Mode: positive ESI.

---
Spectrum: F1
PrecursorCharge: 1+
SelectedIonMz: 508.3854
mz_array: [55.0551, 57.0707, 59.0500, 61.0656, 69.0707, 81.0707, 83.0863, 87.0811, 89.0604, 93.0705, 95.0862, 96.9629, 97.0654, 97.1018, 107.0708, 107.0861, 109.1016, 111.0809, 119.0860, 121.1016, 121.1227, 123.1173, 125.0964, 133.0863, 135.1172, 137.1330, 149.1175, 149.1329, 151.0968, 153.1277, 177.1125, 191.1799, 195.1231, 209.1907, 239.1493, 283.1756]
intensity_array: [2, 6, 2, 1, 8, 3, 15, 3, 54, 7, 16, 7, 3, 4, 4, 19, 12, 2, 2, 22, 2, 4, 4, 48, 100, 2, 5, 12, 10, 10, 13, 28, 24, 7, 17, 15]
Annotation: Likely formula C26H50O8 ([M+NH4]+, ion C26H54NO8+). Estimated probability 0.78. tR 23 s. Collision energy 27.5.
Assigned peaks: 57.0707: C4H9+ | 69.0707: C5H9+ | 83.0863: C6H11+ | 89.0604: C4H9O2+ | 93.0705: C7H9+ | 95.0862: C7H11+ | 97.1018: C7H13+ | 107.0861: C8H11+ | 109.1016: C8H13+ | 133.0863: C6H13O3+ | 151.0968: C6H15O4+ | 153.1277: C10H17O+ | 177.1125: C8H17O4+ | 191.1799: C14H23+ | 195.1231: C8H19O5+ | 209.1907: C14H25O+ | 239.1493: C10H23O6+ | 283.1756: C12H27O7+

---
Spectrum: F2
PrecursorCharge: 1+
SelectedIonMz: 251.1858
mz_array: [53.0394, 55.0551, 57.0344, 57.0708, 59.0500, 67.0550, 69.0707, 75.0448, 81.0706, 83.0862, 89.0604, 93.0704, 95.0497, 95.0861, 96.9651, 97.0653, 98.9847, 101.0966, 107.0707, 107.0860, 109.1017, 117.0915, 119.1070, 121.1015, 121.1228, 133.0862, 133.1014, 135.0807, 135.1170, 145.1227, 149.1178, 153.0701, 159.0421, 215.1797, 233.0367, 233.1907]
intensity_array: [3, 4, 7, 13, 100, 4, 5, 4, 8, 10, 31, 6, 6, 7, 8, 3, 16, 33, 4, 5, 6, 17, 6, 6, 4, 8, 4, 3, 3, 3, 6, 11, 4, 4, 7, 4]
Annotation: Likely formula C12H26O5 ([M+H]+, ion C12H27O5+). Estimated probability 0.98. tR 25 s. Collision energy 27.5.
Assigned peaks: 55.0551: C4H7+ | 57.0344: C3H5O+ | 57.0708: C4H9+ | 59.0500: C3H7O+ | 69.0707: C5H9+ | 81.0706: C6H9+ | 83.0862: C6H11+ | 89.0604: C4H9O2+ | 93.0704: C7H9+ | 95.0497: C6H7O+ | 95.0861: C7H11+ | 101.0966: C6H13O+ | 107.0860: C8H11+ | 109.1017: C8H13+ | 117.0915: C6H13O2+ | 119.1070: C6H15O2+ | 133.0862: C6H13O3+

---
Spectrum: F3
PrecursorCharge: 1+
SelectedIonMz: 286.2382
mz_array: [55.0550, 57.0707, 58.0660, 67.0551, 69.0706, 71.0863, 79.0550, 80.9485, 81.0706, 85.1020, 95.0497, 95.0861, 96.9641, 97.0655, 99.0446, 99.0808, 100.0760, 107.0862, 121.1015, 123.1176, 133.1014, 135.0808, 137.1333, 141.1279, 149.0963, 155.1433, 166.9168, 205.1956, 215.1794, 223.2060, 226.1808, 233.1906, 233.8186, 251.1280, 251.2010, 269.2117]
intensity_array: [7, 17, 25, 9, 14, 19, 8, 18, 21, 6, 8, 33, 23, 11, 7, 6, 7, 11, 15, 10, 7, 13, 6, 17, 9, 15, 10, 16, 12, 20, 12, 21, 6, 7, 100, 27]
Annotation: The ion is C16H32NO3+. Estimated probability 0.97. tR 31 s. Collision energy 27.5.
Assigned peaks: 55.0550: C4H7+ | 57.0707: C4H9+ | 67.0551: C5H7+ | 69.0706: C5H9+ | 71.0863: C5H11+ | 79.0550: C6H7+ | 81.0706: C6H9+ | 85.1020: C6H13+ | 95.0497: C6H7O+ | 95.0861: C7H11+ | 97.0655: C6H9O+ | 99.0446: C5H7O2+ | 99.0808: C6H11O+ | 107.0862: C8H11+ | 133.1014: C10H13+ | 135.0808: C9H11O+ | 141.1279: C9H17O+ | 149.0963: C10H13O+ | 155.1433: C10H19O+ | 205.1956: C15H25+ | 223.2060: C15H27O+ | 226.1808: C13H24NO2+ | 233.1906: C16H25O+ | 251.2010: C16H27O2+ | 269.2117: C16H29O3+

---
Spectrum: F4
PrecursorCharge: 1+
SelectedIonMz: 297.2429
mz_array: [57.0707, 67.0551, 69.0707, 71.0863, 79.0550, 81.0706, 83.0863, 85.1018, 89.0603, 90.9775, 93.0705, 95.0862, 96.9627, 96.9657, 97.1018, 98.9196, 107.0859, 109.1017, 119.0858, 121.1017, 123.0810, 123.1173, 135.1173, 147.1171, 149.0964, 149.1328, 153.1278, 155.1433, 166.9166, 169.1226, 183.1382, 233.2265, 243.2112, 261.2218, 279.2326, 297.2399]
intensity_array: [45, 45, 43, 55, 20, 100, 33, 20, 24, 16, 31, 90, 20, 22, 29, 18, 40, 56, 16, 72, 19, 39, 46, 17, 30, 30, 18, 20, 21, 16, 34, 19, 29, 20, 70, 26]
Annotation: The ion is C18H33O3+. Estimated probability 1.00. tR 26 s. Collision energy 27.5.
Assigned peaks: 57.0707: C4H9+ | 67.0551: C5H7+ | 69.0707: C5H9+ | 71.0863: C5H11+ | 79.0550: C6H7+ | 81.0706: C6H9+ | 83.0863: C6H11+ | 85.1018: C6H13+ | 93.0705: C7H9+ | 95.0862: C7H11+ | 97.1018: C7H13+ | 107.0859: C8H11+ | 109.1017: C8H13+ | 119.0858: C9H11+ | 123.0810: C8H11O+ | 147.1171: C11H15+ | 149.0964: C10H13O+ | 153.1278: C10H17O+ | 155.1433: C10H19O+ | 169.1226: C10H17O2+ | 183.1382: C11H19O2+ | 243.2112: C18H27+ | 261.2218: C18H29O+ | 279.2326: C18H31O2+

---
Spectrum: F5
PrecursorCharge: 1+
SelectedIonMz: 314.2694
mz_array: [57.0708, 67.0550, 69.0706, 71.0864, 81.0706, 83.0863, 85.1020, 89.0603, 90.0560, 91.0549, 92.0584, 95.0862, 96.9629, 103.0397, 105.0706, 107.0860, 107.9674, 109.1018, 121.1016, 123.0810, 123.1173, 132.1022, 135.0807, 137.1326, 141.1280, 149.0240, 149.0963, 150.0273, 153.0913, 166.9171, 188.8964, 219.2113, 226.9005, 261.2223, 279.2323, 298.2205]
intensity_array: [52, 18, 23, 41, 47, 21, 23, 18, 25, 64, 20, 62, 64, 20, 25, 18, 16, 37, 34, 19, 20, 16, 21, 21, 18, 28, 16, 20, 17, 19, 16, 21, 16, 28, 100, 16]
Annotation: The ion is C18H36NO3+. Estimated probability 0.99. tR 31 s. Collision energy 27.5.
Assigned peaks: 57.0708: C4H9+ | 67.0550: C5H7+ | 69.0706: C5H9+ | 71.0864: C5H11+ | 81.0706: C6H9+ | 83.0863: C6H11+ | 85.1020: C6H13+ | 91.0549: C7H7+ | 95.0862: C7H11+ | 103.0397: C4H7O3+ | 105.0706: C8H9+ | 107.0860: C8H11+ | 109.1018: C8H13+ | 123.0810: C8H11O+ | 135.0807: C9H11O+ | 141.1280: C9H17O+ | 149.0963: C10H13O+ | 153.0913: C9H13O2+ | 219.2113: C16H27+ | 261.2223: C18H29O+ | 279.2323: C18H31O2+

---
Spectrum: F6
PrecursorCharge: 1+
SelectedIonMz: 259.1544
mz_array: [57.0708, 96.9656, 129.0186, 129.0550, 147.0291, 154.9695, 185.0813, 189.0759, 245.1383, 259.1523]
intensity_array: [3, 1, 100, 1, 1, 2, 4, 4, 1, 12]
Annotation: Likely formula C13H22O5 ([M+H]+, ion C13H23O5+). Class: Keto acids and derivatives. Estimated probability 0.97. tR 39 s. Collision energy 27.5.
Chance of each structure for C13H22O5 [M+H]+: bis(2-methylpropyl) 3-oxopentanedioate, CC(C)COC(=O)CC(=O)CC(=O)OCC(C)C 0.07 | dibutyl 3-oxopentanedioate, CCCCOC(=O)CC(=O)CC(=O)OCCCC 0.07 | dibutyl 2-acetylpropanedioate, CCCCOC(=O)C(C(C)=O)C(=O)OCCCC 0.06 | bis(2-methylpropyl) 2-acetylpropanedioate, CC(=O)C(C(=O)OCC(C)C)C(=O)OCC(C)C 0.05 | none of these 0.75
Assigned peaks: 129.0186: C5H5O4+ | 259.1523: C13H23O5+ precursor

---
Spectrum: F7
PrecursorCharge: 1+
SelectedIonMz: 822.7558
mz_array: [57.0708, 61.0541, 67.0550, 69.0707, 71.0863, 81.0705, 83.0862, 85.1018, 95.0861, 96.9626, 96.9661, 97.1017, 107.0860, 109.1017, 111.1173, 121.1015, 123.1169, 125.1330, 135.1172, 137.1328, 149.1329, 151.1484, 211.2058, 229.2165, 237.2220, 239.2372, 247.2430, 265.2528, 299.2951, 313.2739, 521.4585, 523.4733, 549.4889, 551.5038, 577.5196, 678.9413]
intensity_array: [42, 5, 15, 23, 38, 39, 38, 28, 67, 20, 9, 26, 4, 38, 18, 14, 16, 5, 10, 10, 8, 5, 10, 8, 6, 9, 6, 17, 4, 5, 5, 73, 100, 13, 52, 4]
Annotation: triacylglycerol; TG 48:1; C51H96O6; [M+NH4]+. Sum composition; the individual chains are not resolved. tR 27 s. Collision energy 27.5.
Assigned peaks: 57.0708: C4H9+ | 67.0550: C5H7+ | 69.0707: C5H9+ | 71.0863: C5H11+ | 81.0705: C6H9+ | 83.0862: C6H11+ | 85.1018: C6H13+ | 95.0861: C7H11+ | 97.1017: C7H13+ | 107.0860: C8H11+ | 109.1017: C8H13+ | 111.1173: C8H15+ | 125.1330: C9H17+ | 151.1484: C11H19+ | 211.2058: C14H27O+ | 229.2165: C14H29O2+ | 237.2220: C16H29O+ | 239.2372: C16H31O+ | 247.2430: C18H31+ | 299.2951: C19H39O2+ | 521.4585: C33H61O4+ | 523.4733: C33H63O4+ | 549.4889: C35H65O4+

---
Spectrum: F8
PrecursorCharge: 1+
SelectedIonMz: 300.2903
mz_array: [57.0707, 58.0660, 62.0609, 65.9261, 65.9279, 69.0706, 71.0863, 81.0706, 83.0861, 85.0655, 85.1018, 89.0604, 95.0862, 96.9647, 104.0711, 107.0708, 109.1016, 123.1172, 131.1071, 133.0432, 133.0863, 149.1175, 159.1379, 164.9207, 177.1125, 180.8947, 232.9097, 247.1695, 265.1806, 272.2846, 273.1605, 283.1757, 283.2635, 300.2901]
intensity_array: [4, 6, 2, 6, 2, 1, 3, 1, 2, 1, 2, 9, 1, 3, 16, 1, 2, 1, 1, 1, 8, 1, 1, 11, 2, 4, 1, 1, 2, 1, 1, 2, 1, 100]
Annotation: The ion is C18H38NO2+. Estimated probability 0.99. tR 37 s. Collision energy 27.5.
Assigned peaks: 57.0707: C4H9+ | 58.0660: C3H8N+ | 62.0609: C2H8NO+ | 69.0706: C5H9+ | 71.0863: C5H11+ | 81.0706: C6H9+ | 83.0861: C6H11+ | 85.0655: C5H9O+ | 85.1018: C6H13+ | 95.0862: C7H11+ | 104.0711: C4H10NO2+ | 109.1016: C8H13+ | 131.1071: C7H15O2+ | 159.1379: C9H19O2+ | 300.2901: C18H38NO2+ precursor

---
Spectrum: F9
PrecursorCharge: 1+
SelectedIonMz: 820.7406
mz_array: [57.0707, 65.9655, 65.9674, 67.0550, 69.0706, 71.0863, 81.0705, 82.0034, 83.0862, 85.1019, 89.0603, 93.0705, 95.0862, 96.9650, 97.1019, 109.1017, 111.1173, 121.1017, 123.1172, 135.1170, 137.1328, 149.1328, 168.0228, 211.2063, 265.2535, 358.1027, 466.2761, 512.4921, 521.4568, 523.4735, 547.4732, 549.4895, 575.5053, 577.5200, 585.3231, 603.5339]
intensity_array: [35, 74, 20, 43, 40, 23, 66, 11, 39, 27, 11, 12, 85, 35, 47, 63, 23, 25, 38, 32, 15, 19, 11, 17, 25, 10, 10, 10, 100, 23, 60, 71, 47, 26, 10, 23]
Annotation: Level 3: TG 48:2 | C51H94O6 | [M+NH4]+. Sum composition; the individual chains are not resolved. tR 32 s. Collision energy 27.5.
Assigned peaks: 57.0707: C4H9+ | 67.0550: C5H7+ | 69.0706: C5H9+ | 71.0863: C5H11+ | 81.0705: C6H9+ | 83.0862: C6H11+ | 85.1019: C6H13+ | 93.0705: C7H9+ | 95.0862: C7H11+ | 97.1019: C7H13+ | 109.1017: C8H13+ | 111.1173: C8H15+ | 211.2063: C14H27O+ | 265.2535: C18H33O+ | 523.4735: C33H63O4+ | 547.4732: C35H63O4+ | 549.4895: C35H65O4+ | 575.5053: C37H67O4+ | 577.5200: C37H69O4+

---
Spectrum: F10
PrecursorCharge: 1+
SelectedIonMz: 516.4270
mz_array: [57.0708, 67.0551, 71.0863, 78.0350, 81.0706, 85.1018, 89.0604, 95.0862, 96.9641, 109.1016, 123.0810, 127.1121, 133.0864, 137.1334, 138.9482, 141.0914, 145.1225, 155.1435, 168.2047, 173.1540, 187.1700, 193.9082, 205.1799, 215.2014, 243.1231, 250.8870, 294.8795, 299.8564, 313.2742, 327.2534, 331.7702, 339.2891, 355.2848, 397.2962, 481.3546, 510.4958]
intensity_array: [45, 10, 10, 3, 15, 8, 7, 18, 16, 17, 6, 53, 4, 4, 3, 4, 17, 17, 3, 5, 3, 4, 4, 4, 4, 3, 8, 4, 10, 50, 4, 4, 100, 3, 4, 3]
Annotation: Likely formula C29H54O6 ([M+NH4]+, ion C29H58NO6+). Class: Glycerolipids. Estimated probability 0.97. tR 24 s. Collision energy 27.5.
Assigned peaks: 57.0708: C4H9+ | 67.0551: C5H7+ | 71.0863: C5H11+ | 81.0706: C6H9+ | 85.1018: C6H13+ | 95.0862: C7H11+ | 109.1016: C8H13+ | 123.0810: C8H11O+ | 127.1121: C8H15O+ | 145.1225: C8H17O2+ | 155.1435: C10H19O+ | 173.1540: C10H21O2+ | 215.2014: C13H27O2+ | 243.1231: C12H19O5+ | 313.2742: C19H37O3+ | 355.2848: C21H39O4+

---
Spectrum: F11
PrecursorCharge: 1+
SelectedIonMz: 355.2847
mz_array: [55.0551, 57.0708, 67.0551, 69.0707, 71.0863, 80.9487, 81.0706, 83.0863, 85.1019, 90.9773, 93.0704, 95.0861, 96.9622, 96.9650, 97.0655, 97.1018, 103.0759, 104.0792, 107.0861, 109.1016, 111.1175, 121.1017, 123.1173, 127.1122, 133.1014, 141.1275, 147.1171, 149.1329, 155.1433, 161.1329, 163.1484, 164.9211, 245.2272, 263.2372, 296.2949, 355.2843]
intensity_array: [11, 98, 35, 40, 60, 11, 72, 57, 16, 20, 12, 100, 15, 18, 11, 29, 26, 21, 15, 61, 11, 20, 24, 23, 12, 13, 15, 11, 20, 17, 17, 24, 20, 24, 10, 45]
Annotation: The ion is C21H39O4+. Estimated probability 1.00. tR 28 s. Collision energy 27.5.
Assigned peaks: 55.0551: C4H7+ | 57.0708: C4H9+ | 67.0551: C5H7+ | 69.0707: C5H9+ | 71.0863: C5H11+ | 81.0706: C6H9+ | 83.0863: C6H11+ | 85.1019: C6H13+ | 93.0704: C7H9+ | 95.0861: C7H11+ | 97.0655: C6H9O+ | 97.1018: C7H13+ | 103.0759: C5H11O2+ | 107.0861: C8H11+ | 109.1016: C8H13+ | 111.1175: C8H15+ | 127.1122: C8H15O+ | 133.1014: C10H13+ | 141.1275: C9H17O+ | 147.1171: C11H15+ | 155.1433: C10H19O+ | 161.1329: C12H17+ | 163.1484: C12H19+ | 245.2272: C18H29+ | 355.2843: C21H39O4+ precursor

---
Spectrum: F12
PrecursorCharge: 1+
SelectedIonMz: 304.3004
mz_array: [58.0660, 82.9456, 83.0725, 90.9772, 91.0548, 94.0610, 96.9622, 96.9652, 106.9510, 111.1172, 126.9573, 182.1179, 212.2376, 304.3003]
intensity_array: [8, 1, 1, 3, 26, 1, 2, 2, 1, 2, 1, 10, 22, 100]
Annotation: Benzododecinium, CCCCCCCCCCCC[N+](C)(C)Cc1ccccc1 or a close isomer (C21H38N, [M]+). Class: Benzene and substituted derivatives. Estimated probability 0.98. tR 17 s. Collision energy 27.5.
Chance of each structure for C21H38N [M]+: Benzododecinium, CCCCCCCCCCCC[N+](C)(C)Cc1ccccc1 0.98 | none of these 0.02
Assigned peaks: 58.0660: C3H8N+ | 91.0548: C7H7+ | 111.1172: C8H15+ | 212.2376: C14H30N+ | 304.3003: C21H38N+ precursor

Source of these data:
Species: Homo sapiens
Instrument: Thermo Q Exactive Orbitrap
Sample: material: adipose tissue; extract: hexane phase (neutral lipids); clinical group: healthy; chromatography: Reversed phase; Thermo Accucore C18 (150 x 2.1mm,2.6um); sample source: Abdominal WAT; extraction phase: HEX
Data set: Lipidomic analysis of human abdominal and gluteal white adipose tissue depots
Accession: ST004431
